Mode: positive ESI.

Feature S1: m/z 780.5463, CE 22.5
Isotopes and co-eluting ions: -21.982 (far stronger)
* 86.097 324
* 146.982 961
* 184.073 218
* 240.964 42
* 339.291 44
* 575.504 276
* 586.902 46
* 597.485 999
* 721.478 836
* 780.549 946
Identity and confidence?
Likely formula C42H80NO8P ([M+Na]+, ion C42H80NNaO8P+). Class: Glycerophospholipids. Retention time: 469 s.
Fragment ions: 86.097 C5H12N+; 146.982 C2H5NaO4P+; 339.291 C21H39O3+; 721.478 C39H71NaO8P+ (loss of C3H9N); 780.549 precursor

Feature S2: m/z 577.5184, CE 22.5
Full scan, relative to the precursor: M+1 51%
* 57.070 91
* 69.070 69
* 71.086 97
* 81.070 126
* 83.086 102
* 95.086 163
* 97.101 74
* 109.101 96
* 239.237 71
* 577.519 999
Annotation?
Ion formula C37H69O4+; adduct and structure open. Class: Glycerolipids. Retention time: 461 s.
Fragment ions: 57.070 C4H9+; 69.070 C5H9+; 71.086 C5H11+; 81.070 C6H9+; 83.086 C6H11+; 95.086 C7H11+; 97.101 C7H13+; 109.101 C8H13+; 239.237 C16H31O+; 577.519 precursor

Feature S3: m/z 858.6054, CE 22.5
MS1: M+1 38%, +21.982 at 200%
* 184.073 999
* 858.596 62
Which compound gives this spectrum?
Fragments are those of a phosphatidylcholine. Mass fits PC 42:8, C50H84NO8P, as [M+H]+. Sum composition; the individual chains are not resolved. Retention time: 461 s.
Fragment ions: 184.073 C5H15NO4P+; 858.596 precursor

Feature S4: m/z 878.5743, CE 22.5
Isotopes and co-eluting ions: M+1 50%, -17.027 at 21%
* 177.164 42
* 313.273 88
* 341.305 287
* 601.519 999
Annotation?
PI 36:3, C45H81O13P, [M+NH4]+; phosphatidylinositol by its class-specific fragments. Retention time: 461 s.
Fragment ions: 177.164 C13H21+; 313.273 C19H37O3+; 341.305 C21H41O3+; 601.519 C39H69O4+

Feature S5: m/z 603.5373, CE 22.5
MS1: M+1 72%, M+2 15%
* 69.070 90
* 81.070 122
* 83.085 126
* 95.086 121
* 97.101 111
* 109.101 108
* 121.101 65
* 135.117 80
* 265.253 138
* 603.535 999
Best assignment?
Ion formula C39H71O4+; adduct and structure open. Class: Glycerolipids. Retention time: 465 s.
Fragment ions: 69.070 C5H9+; 81.070 C6H9+; 83.085 C6H11+; 95.086 C7H11+; 97.101 C7H13+; 109.101 C8H13+; 121.101 C9H13+; 135.117 C10H15+; 265.253 C18H33O+; 603.535 precursor

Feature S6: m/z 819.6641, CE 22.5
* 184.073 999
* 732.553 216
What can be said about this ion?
Unassigned. Retention time: 466 s.

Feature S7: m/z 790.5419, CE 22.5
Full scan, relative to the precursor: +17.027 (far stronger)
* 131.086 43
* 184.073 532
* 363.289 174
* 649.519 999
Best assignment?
Ion formula C45H77NO8P+; adduct and structure open. Class: Glycerophospholipids. Retention time: 460 s.
Fragment ions: 131.086 C10H11+; 184.073 C5H15NO4P+; 363.289 C23H39O3+; 649.519 C43H69O4+

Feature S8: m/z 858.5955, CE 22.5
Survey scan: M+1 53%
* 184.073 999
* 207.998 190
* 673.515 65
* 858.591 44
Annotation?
Lipid PC 42:8 (C50H84NO8P, [M+H]+); chains and positions are not fixed. Retention time: 470 s.
Fragment ions: 184.073 C5H15NO4P+; 673.515 C38H74O7P+; 858.591 precursor

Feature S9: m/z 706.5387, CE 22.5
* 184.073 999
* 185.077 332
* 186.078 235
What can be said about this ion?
Lipid PC 30:0 (C38H76NO8P, [M+H]+); chains and positions are not fixed. Retention time: 453 s.
Fragment ions: 184.073 C5H15NO4P+

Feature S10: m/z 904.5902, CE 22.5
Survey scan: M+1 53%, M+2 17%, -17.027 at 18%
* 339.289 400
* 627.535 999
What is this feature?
phosphatidylinositol; PI 38:4; C47H83O13P; [M+NH4]+. Sum composition; the individual chains are not resolved. Retention time: 463 s.
Fragment ions: 339.289 C21H39O3+; 627.535 C41H71O4+

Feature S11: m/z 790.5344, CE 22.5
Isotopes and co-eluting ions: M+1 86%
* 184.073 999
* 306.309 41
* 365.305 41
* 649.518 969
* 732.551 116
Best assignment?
Ion formula C45H77NO8P+; adduct and structure open. Class: Glycerophospholipids. Retention time: 468 s.
Fragment ions: 184.073 C5H15NO4P+; 365.305 C23H41O3+; 649.518 C43H69O4+

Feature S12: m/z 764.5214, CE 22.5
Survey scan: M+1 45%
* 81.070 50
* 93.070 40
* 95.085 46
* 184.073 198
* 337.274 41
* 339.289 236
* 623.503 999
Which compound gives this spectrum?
Ion formula C43H75NO8P+; adduct and structure open. Class: Glycerophospholipids. Retention time: 461 s.
Fragment ions: 81.070 C6H9+; 93.070 C7H9+; 95.085 C7H11+; 184.073 C5H15NO4P+; 337.274 C21H37O3+; 339.289 C21H39O3+; 623.503 C41H67O4+

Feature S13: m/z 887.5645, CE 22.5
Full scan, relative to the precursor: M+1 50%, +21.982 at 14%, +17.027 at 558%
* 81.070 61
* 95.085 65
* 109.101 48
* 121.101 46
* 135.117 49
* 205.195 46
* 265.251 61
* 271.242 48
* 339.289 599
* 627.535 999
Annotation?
Likely formula C47H83O13P ([M+H]+, ion C47H84O13P+). Class: Glycerophospholipids. Retention time: 458 s.
Fragment ions: 81.070 C6H9+; 95.085 C7H11+; 109.101 C8H13+; 121.101 C9H13+; 135.117 C10H15+; 205.195 C15H25+; 265.251 C18H33O+; 271.242 C20H31+; 339.289 C21H39O3+; 627.535 C41H71O4+

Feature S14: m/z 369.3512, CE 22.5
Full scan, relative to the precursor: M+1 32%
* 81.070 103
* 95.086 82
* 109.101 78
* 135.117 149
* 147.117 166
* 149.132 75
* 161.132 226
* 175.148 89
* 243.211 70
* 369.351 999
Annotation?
Ion formula C27H45+; adduct and structure open. Class: Steroids and steroid derivatives. Retention time: 458 s.
Fragment ions: 81.070 C6H9+; 95.086 C7H11+; 109.101 C8H13+; 135.117 C10H15+; 147.117 C11H15+; 149.132 C11H17+; 161.132 C12H17+; 175.148 C13H19+; 243.211 C18H27+; 369.351 precursor

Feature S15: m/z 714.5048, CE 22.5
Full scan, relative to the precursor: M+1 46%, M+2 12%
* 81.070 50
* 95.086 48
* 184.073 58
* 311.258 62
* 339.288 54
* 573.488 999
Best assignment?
Ion formula C39H73NO8P+; adduct and structure open. Class: Glycerophospholipids. Retention time: 457 s.
Fragment ions: 81.070 C6H9+; 95.086 C7H11+; 184.073 C5H15NO4P+; 311.258 C19H35O3+; 339.288 C21H39O3+; 573.488 C37H65O4+

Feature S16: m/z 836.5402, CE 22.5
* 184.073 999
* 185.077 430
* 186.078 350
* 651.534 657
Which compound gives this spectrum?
PS 40:6, C46H78NO10P, [M+H]+; phosphatidylserine by its class-specific fragments. Sum composition; the individual chains are not resolved. Retention time: 462 s.

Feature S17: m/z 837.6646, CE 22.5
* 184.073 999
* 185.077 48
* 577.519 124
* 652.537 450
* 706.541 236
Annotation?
Unassigned. Retention time: 459 s.

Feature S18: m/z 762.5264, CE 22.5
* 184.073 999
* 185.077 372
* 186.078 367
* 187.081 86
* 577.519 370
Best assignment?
Lipid PS 34:1 (C40H76NO10P, [M+H]+); chains and positions are not fixed. Retention time: 471 s.
Fragment ions: 184.073 C5H15NO4P+; 577.519 C37H69O4+

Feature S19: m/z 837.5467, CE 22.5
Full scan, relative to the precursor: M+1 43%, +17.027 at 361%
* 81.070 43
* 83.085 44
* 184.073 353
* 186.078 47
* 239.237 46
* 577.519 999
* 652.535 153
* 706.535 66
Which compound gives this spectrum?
Unknown. Retention time: 461 s.

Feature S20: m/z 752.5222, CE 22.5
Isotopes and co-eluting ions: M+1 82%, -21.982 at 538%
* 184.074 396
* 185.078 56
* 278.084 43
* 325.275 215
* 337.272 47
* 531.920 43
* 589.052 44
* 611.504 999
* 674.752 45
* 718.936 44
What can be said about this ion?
Ion formula C42H75NO8P+; adduct and structure open. Class: Glycerophospholipids. Retention time: 459 s.
Fragment ions: 184.074 C5H15NO4P+; 325.275 C20H37O3+; 337.272 C21H37O3+; 611.504 C40H67O4+

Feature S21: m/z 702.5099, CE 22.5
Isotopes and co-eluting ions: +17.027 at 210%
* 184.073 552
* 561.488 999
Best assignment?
Unknown. Retention time: 458 s.

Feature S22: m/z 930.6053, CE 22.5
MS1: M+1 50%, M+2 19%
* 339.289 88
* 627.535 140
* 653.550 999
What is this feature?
phosphatidylinositol; PI 40:5; C49H85O13P; [M+NH4]+. Retention time: 463 s.
Fragment ions: 339.289 C21H39O3+; 627.535 C41H71O4+

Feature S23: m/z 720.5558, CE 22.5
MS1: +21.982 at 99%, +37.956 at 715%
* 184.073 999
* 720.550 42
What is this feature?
Lipid PC 31:0 (C39H78NO8P, [M+H]+); chains and positions are not fixed. Retention time: 471 s.
Fragment ions: 184.073 C5H15NO4P+; 720.550 precursor

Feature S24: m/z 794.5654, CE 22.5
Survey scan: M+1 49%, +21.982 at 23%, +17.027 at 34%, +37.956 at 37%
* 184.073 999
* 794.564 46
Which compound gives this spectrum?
Best ion formula, uncertain: C45H81NO8P+. Retention time: 462 s.
Fragment ions: 184.073 C5H15NO4P+; 794.564 precursor

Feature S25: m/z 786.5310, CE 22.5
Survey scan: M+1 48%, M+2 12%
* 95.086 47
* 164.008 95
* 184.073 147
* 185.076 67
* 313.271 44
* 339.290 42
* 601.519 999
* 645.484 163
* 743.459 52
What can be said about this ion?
phosphatidylserine; PS 36:3; C42H76NO10P; [M+H]+. Sum composition; the individual chains are not resolved. Retention time: 454 s.
Fragment ions: 95.086 C7H11+; 339.290 C21H39O3+; 601.519 C39H69O4+; 645.484 C36H70O7P+

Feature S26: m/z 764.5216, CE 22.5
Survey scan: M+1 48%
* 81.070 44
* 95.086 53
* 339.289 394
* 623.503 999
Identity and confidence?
Fragments are those of a phosphatidylethanolamine. Mass fits PE 38:6, C43H74NO8P, as [M+H]+. Sum composition; the individual chains are not resolved. Retention time: 453 s.
Fragment ions: 81.070 C6H9+; 95.086 C7H11+; 339.289 C21H39O3+; 623.503 C41H67O4+

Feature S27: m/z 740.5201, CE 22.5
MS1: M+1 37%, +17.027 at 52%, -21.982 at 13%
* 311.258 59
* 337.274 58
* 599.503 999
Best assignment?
Lipid: PE 36:4 (C41H74NO8P, [M+H]+). Sum composition; the individual chains are not resolved. Retention time: 465 s.
Fragment ions: 311.258 C19H35O3+; 337.274 C21H37O3+; 599.503 C39H67O4+

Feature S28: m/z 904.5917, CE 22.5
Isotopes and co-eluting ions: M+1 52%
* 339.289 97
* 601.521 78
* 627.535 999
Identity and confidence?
Lipid: PI 38:4 (C47H83O13P, [M+NH4]+). Only the total of carbons and double bonds is known. Retention time: 454 s.
Fragment ions: 339.289 C21H39O3+; 601.521 C39H69O4+; 627.535 C41H71O4+

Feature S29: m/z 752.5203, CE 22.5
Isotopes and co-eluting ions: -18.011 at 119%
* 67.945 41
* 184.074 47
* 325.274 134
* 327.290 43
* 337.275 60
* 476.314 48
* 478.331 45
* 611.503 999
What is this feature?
Level 3: PE 37:5 | C42H74NO8P | [M+H]+. Sum composition; the individual chains are not resolved. Retention time: 469 s.
Fragment ions: 325.274 C20H37O3+; 327.290 C20H39O3+; 337.275 C21H37O3+; 476.314 C24H47NO6P+; 478.331 C24H49NO6P+; 611.503 C40H67O4+

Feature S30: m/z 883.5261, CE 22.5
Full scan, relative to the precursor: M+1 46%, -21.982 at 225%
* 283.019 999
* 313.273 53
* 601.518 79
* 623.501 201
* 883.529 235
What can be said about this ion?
Likely formula C45H81O13P ([M+Na]+, ion C45H81NaO13P+). Class: Glycerophospholipids. Retention time: 455 s.
Fragment ions: 283.019 C6H13NaO9P+; 313.273 C19H37O3+; 883.529 precursor

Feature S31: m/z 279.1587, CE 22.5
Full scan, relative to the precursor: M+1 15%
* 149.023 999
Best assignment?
Ion formula C16H23O4+; adduct and structure open. Class: Benzene and substituted derivatives. Retention time: 461 s.
Structure candidates for C16H22O4 [M+H]+, most likely first: Dibutyl phthalate, CCCCOC(=O)c1ccccc1C(=O)OCCCC: 0.44; Diisobutyl phthalate, CC(C)COC(=O)c1ccccc1C(=O)OCC(C)C: 0.07; Butyl isobutyl phthalate, CCCCOC(=O)c1ccccc1C(=O)OCC(C)C: 0.05; Octyl hydrogen phthalate, CCCCCCCCOC(=O)c1ccccc1C(=O)O: 0.04; none of these: 0.40
Fragment ions: 149.023 C8H5O3+

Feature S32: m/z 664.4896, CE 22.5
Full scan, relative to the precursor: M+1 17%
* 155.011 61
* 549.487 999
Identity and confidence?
Ion formula C35H71NO8P+; adduct and structure open. Class: Glycerophospholipids. Retention time: 471 s.
Fragment ions: 155.011 C3H8O5P+

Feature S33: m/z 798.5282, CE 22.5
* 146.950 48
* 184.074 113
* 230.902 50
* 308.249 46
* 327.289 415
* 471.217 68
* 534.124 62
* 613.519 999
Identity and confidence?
[M+H]+ of PS 37:4, C43H76NO10P (rule-based lipid annotation). Retention time: 458 s.
Fragment ions: 327.289 C20H39O3+; 613.519 C40H69O4+

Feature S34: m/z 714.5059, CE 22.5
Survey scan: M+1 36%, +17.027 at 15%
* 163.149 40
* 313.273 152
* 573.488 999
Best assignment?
phosphatidylethanolamine; PE 34:3; C39H72NO8P; [M+H]+. Sum composition; the individual chains are not resolved. Retention time: 465 s.
Fragment ions: 163.149 C12H19+; 313.273 C19H37O3+; 573.488 C37H65O4+

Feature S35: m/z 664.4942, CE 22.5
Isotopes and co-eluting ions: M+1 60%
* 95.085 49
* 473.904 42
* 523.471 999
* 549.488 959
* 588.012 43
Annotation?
Level 3: PE 30:0 | C35H70NO8P | [M+H]+. Retention time: 462 s.
Fragment ions: 95.085 C7H11+; 523.471 C33H63O4+

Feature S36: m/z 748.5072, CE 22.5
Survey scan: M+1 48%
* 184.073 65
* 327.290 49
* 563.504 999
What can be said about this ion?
Ion formula C39H75NO10P+; adduct and structure open. Class: Glycerophospholipids. Retention time: 459 s.
Fragment ions: 184.073 C5H15NO4P+; 327.290 C20H39O3+; 563.504 C36H67O4+

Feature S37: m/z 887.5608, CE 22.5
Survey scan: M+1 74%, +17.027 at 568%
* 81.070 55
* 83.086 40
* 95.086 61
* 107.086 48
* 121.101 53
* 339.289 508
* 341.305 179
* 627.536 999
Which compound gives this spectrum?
Likely formula C47H83O13P ([M+H]+, ion C47H84O13P+). Class: Glycerophospholipids. Retention time: 466 s.
Fragment ions: 81.070 C6H9+; 83.086 C6H11+; 95.086 C7H11+; 107.086 C8H11+; 121.101 C9H13+; 339.289 C21H39O3+; 341.305 C21H41O3+; 627.536 C41H71O4+

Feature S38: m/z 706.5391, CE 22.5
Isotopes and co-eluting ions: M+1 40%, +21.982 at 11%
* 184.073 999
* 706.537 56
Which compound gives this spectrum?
Lipid PC 30:0 (C38H76NO8P, [M+H]+); chains and positions are not fixed. Retention time: 470 s.
Fragment ions: 184.073 C5H15NO4P+; 706.537 precursor

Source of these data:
Organism or sample type: Homo sapiens
Acquired on: Thermo Q Exactive Orbitrap
Study design: Monophasic lipid extraction was characterised in HepG2 cancer cells. Cells were treated with a desaturase inhibitor for 24 h and compared with untreated controls to see changes in lipid families.
Sample metadata: strain: HepG2; method: Reversed phase; Acquity CSH C18 (100 x 2.1mm, 1.7um); treatment: untreated control; material: HepG2 cells; time: 24 h
Study: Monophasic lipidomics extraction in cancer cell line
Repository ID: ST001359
